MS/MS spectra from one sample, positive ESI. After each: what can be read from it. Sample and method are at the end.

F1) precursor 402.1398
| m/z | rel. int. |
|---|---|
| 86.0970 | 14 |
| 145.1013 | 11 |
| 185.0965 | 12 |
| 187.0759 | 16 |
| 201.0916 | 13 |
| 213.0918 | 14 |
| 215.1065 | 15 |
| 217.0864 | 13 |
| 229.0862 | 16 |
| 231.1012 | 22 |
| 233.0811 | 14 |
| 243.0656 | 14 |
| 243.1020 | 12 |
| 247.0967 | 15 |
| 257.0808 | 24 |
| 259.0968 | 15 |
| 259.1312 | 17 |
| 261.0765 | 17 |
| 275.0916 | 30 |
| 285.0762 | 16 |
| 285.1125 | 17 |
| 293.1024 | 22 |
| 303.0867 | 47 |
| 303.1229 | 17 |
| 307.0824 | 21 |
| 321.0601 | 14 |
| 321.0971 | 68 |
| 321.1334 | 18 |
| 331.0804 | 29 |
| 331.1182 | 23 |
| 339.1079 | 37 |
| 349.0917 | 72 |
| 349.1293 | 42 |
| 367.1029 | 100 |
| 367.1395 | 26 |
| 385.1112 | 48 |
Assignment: Ion C17H24NO10+, likely [M+NH4]+ of C17H20O10; structure open. Estimated probability 0.98. Elutes at 2.0 min.

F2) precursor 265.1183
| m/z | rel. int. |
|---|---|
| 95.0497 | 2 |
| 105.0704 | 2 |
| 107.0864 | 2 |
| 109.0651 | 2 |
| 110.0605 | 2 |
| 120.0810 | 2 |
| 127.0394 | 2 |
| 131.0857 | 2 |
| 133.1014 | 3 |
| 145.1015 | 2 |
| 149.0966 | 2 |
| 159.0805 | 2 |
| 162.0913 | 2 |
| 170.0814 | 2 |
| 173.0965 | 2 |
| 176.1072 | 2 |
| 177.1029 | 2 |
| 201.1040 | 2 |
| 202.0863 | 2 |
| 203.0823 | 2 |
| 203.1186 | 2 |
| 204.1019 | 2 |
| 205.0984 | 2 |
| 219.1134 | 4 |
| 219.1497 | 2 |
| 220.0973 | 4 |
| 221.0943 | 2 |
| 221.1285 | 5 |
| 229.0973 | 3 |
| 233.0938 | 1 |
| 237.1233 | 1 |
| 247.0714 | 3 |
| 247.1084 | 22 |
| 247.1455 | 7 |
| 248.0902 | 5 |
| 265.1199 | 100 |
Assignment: Composition C13H17N2O4+; not identified further. Estimated probability 0.99. Elutes at 1.8 min.

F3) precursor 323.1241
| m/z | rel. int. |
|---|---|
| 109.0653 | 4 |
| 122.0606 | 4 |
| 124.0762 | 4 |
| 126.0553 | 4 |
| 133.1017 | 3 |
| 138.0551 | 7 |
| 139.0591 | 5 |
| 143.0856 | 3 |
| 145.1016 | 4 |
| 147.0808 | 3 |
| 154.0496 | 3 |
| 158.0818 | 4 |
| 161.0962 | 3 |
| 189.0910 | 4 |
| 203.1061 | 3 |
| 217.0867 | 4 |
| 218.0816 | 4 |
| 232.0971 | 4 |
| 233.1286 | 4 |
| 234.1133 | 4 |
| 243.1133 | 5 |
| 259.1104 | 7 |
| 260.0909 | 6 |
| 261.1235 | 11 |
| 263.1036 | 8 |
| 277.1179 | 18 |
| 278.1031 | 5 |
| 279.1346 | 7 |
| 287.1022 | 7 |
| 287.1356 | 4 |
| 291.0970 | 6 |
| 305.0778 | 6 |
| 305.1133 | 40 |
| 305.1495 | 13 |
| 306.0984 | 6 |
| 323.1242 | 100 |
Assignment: Composition C15H19N2O6+; not identified further. Estimated probability 0.99. Elutes at 1.8 min.

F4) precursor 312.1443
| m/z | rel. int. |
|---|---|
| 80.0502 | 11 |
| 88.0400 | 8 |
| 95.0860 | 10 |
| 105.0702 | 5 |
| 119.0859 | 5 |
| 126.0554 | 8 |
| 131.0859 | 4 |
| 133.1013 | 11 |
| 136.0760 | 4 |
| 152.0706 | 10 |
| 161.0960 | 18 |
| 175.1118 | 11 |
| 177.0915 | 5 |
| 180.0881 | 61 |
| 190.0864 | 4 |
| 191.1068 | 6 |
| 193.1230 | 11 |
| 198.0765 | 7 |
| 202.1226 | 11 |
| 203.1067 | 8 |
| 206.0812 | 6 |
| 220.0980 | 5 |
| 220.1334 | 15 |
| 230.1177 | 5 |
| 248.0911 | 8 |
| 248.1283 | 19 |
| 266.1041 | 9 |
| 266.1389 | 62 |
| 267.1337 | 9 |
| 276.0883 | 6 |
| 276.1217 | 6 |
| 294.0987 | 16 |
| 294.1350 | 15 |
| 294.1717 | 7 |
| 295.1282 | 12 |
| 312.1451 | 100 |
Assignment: Ion C15H22NO6+, likely [M+H]+ of C15H21NO6; structure open. Estimated probability 0.97. Elutes at 1.9 min.
Structure candidates for C15H21NO6 [M+H]+, most likely first: Domoic acid, CC(=CC=CC(C)C(=O)O)C1CNC(C(=O)O)C1CC(=O)O: 0.11; not listed: 0.89

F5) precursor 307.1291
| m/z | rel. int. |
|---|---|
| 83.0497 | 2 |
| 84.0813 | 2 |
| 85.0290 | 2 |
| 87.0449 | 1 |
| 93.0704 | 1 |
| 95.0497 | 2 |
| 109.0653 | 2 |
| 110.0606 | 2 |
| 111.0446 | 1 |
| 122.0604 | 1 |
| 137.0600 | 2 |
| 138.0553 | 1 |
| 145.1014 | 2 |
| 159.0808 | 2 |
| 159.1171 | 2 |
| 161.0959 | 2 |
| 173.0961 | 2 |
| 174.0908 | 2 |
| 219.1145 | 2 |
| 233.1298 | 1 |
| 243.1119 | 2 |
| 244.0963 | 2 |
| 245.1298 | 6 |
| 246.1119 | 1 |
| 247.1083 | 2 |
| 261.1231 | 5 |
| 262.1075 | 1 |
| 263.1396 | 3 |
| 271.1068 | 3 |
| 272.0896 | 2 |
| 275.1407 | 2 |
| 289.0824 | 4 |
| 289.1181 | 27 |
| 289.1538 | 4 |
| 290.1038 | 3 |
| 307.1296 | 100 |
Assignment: Composition C15H19N2O5+; not identified further. Estimated probability 1.00. Elutes at 1.8 min.

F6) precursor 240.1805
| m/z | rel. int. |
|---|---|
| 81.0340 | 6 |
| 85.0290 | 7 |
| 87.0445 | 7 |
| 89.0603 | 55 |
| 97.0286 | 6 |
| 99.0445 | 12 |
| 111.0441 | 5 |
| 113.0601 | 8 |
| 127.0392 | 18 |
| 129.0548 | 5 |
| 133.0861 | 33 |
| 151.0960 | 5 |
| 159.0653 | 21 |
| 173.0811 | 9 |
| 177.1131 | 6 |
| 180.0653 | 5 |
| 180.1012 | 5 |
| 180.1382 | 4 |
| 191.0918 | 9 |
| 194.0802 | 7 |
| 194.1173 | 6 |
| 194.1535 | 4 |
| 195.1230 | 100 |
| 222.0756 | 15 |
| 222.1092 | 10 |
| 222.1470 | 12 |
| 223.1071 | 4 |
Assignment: Ion C10H26NO5+, likely [M+NH4]+ of C10H22O5; structure open. Estimated probability 0.90. Elutes at 1.7 min.

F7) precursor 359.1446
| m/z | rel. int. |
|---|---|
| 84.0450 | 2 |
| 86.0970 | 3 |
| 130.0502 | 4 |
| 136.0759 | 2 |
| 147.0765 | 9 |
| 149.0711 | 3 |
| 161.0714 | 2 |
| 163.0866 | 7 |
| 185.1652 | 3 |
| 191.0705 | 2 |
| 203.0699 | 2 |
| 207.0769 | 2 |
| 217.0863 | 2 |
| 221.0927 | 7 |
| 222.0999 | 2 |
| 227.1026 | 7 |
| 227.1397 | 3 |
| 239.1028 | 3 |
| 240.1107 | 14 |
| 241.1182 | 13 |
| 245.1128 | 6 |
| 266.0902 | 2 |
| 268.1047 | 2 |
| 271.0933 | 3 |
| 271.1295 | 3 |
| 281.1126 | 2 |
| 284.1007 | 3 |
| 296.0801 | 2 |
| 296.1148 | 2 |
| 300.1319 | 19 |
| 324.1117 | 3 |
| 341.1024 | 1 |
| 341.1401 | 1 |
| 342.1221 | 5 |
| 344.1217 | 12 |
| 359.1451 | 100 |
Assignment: Ion formula probably C15H23N2O8+. Estimated probability 0.57. Elutes at 1.7 min.

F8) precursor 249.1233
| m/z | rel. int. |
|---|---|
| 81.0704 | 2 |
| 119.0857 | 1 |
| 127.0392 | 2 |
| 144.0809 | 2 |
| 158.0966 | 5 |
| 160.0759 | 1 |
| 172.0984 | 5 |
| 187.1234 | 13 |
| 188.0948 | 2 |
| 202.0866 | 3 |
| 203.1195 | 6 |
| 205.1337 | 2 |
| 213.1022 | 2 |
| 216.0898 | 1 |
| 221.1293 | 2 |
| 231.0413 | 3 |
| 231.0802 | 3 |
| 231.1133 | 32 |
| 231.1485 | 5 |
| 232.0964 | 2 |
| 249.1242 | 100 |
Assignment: Composition C13H17N2O3+; not identified further. Estimated probability 1.00. Elutes at 1.9 min.

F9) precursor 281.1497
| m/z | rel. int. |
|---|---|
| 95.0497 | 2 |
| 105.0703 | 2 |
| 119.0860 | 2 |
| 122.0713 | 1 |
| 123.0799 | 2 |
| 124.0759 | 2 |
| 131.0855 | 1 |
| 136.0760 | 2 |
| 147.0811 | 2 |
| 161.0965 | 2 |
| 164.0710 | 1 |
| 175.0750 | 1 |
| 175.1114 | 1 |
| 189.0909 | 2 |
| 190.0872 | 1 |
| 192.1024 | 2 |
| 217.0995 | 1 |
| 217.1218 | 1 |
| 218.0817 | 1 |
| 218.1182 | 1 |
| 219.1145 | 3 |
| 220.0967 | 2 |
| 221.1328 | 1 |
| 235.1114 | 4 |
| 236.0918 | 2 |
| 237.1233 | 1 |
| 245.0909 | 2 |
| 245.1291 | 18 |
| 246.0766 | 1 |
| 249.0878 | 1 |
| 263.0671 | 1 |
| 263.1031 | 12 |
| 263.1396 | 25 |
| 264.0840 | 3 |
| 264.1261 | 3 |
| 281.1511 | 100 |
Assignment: Composition C14H21N2O4+; not identified further. Estimated probability 0.95. Elutes at 1.7 min.

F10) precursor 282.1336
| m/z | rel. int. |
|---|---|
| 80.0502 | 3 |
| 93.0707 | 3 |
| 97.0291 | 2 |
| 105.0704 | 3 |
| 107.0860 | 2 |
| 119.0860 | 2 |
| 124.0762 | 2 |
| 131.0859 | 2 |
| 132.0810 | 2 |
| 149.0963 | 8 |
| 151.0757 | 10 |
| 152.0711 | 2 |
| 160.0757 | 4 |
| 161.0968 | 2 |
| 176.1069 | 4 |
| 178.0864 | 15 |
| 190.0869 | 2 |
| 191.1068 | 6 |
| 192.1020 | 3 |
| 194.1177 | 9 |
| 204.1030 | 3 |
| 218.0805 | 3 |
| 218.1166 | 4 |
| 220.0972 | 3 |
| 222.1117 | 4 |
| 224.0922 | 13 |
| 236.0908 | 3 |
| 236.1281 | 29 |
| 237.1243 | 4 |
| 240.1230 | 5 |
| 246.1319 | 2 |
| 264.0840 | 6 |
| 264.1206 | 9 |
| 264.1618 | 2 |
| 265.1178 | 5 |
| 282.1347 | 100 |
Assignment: Ion C14H20NO5+, likely [M+H]+ of C14H19NO5; structure open. Estimated probability 0.93. Elutes at 1.8 min.
Structure candidates for C14H19NO5 [M+H]+, most likely first: CC(=O)C=CC=C(C)C1CNC(C(=O)O)C1CC(=O)O (in silico): 0.22; not listed: 0.78

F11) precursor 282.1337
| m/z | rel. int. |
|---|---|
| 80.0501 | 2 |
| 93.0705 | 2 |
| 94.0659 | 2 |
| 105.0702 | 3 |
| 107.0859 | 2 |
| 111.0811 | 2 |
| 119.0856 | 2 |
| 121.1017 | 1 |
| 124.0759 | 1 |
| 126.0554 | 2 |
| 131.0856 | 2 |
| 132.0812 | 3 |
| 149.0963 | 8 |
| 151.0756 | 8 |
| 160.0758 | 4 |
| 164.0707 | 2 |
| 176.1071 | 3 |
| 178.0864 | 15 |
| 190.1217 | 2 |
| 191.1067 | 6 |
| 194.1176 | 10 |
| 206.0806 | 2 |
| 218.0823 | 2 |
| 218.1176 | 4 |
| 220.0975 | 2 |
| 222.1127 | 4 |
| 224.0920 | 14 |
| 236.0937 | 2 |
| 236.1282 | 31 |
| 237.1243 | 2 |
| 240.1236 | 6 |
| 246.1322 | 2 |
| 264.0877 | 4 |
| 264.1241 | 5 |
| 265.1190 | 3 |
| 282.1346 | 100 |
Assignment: Ion C14H20NO5+, likely [M+H]+ of C14H19NO5; structure open. Estimated probability 0.95. Elutes at 1.9 min.
Structure candidates for C14H19NO5 [M+H]+, most likely first: CC(=O)C=CC=C(C)C1CNC(C(=O)O)C1CC(=O)O (in silico): 0.22; not listed: 0.78

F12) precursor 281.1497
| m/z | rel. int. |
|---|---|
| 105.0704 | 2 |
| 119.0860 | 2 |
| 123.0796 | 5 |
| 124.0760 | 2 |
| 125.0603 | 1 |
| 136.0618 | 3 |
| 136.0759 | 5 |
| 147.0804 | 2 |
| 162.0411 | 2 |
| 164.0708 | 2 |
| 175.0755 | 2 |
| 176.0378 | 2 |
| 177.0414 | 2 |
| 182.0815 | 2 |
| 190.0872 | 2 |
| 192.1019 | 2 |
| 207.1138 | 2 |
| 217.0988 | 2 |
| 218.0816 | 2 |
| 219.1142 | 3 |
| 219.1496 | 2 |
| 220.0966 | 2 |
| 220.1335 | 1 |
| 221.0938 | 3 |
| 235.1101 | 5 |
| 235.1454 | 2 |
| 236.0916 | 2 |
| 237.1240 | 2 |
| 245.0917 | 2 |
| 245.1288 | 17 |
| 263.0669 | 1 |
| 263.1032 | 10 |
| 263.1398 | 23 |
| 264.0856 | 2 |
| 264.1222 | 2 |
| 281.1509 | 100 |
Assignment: Composition C14H21N2O4+; not identified further. Estimated probability 0.95. Elutes at 1.9 min.

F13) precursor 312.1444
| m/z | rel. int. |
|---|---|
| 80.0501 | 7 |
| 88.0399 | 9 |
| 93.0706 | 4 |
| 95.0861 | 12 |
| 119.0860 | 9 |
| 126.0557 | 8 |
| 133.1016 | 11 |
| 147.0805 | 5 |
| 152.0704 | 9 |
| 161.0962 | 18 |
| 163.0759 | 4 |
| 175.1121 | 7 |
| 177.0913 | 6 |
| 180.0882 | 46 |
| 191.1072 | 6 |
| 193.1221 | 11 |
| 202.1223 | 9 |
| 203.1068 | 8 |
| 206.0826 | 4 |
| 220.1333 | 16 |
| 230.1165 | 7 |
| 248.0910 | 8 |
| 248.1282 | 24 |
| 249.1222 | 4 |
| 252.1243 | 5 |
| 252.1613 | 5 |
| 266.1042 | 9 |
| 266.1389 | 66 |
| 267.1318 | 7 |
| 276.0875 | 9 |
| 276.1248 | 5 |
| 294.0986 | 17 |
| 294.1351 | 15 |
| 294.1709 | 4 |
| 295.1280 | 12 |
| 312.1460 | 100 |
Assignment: Ion C15H22NO6+, likely [M+H]+ of C15H21NO6; structure open. Estimated probability 0.96. Elutes at 1.8 min.
Structure candidates for C15H21NO6 [M+H]+, most likely first: Domoic acid, CC(=CC=CC(C)C(=O)O)C1CNC(C(=O)O)C1CC(=O)O: 0.11; not listed: 0.89

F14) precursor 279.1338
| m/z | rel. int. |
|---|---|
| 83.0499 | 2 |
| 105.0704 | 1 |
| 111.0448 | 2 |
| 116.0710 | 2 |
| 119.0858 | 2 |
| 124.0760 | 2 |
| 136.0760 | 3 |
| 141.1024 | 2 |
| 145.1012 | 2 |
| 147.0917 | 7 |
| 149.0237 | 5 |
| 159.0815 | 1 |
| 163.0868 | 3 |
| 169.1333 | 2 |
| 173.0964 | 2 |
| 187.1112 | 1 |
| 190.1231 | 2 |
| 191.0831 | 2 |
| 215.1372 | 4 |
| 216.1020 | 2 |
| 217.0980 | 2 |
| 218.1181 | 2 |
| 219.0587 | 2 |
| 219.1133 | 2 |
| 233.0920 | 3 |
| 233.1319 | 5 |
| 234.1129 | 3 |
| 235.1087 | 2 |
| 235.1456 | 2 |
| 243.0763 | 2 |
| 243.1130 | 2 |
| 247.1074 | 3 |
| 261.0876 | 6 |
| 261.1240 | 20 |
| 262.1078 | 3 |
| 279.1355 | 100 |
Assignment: Composition C14H19N2O4+; not identified further. Estimated probability 0.94. Elutes at 1.9 min.

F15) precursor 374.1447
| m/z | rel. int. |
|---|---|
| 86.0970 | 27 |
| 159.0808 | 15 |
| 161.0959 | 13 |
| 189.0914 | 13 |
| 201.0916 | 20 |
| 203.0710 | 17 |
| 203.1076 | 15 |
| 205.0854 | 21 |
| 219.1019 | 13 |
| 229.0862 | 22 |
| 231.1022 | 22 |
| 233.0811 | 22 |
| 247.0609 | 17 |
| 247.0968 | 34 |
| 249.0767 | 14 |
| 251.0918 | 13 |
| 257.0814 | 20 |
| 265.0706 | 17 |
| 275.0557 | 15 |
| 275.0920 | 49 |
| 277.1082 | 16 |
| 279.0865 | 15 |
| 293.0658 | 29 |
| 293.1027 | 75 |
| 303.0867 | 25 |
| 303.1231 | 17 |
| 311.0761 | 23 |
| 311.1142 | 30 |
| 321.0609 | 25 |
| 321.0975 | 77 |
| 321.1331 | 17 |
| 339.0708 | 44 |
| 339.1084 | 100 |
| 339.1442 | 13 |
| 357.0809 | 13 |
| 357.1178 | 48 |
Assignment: Composition C16H24NO9+; not identified further. Estimated probability 1.00. Elutes at 1.9 min.

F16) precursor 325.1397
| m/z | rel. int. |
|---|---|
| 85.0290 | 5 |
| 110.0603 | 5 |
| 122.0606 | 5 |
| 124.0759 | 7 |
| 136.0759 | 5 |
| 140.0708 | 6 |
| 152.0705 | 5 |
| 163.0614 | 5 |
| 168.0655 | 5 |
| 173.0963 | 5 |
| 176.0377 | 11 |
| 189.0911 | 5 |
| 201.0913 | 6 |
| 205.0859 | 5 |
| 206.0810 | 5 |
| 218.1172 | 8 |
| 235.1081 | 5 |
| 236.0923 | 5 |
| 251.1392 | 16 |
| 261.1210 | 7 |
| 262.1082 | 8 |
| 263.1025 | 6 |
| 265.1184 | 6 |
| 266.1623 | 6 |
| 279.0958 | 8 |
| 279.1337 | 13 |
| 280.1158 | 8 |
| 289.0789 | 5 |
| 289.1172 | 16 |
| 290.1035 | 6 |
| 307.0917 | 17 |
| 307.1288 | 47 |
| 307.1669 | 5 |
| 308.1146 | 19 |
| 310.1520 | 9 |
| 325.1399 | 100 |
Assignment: Composition C15H21N2O6+; not identified further. Estimated probability 0.99. Elutes at 1.8 min.

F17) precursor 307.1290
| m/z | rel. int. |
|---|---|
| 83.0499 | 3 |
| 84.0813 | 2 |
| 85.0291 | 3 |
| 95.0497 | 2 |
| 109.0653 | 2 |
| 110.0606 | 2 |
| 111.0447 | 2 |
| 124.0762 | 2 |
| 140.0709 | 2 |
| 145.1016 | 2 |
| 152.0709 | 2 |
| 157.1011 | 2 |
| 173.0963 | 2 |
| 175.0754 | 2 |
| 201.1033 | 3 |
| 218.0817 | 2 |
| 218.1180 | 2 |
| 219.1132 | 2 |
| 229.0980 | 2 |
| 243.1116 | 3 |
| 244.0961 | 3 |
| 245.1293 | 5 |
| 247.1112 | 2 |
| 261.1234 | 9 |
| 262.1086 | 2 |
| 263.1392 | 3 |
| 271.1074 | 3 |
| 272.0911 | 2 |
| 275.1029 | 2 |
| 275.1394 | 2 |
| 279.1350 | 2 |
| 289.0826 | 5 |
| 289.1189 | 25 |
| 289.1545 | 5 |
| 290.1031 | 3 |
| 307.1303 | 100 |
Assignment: Composition C15H19N2O5+; not identified further. Estimated probability 1.00. Elutes at 1.9 min.

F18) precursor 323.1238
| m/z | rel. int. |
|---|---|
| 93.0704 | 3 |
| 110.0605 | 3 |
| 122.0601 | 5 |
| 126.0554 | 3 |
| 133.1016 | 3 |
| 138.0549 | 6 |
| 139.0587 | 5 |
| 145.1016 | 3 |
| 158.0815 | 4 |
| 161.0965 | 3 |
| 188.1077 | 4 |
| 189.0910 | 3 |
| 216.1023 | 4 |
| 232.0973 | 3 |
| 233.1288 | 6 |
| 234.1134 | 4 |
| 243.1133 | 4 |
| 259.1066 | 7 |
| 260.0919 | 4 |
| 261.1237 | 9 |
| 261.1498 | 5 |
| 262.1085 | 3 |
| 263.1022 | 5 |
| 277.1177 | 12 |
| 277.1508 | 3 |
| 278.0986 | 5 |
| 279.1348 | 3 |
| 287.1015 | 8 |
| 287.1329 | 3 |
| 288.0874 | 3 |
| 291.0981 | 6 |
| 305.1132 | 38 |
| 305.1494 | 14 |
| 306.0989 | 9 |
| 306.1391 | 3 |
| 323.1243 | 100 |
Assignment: Composition C15H19N2O6+; not identified further. Estimated probability 0.99. Elutes at 1.9 min.

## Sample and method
Source given for the study: environmental samples
Instrument: Q Exactive
Preparation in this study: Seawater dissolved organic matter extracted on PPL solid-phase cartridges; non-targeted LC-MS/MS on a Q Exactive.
Extract: PPL solid-phase extraction
Setting: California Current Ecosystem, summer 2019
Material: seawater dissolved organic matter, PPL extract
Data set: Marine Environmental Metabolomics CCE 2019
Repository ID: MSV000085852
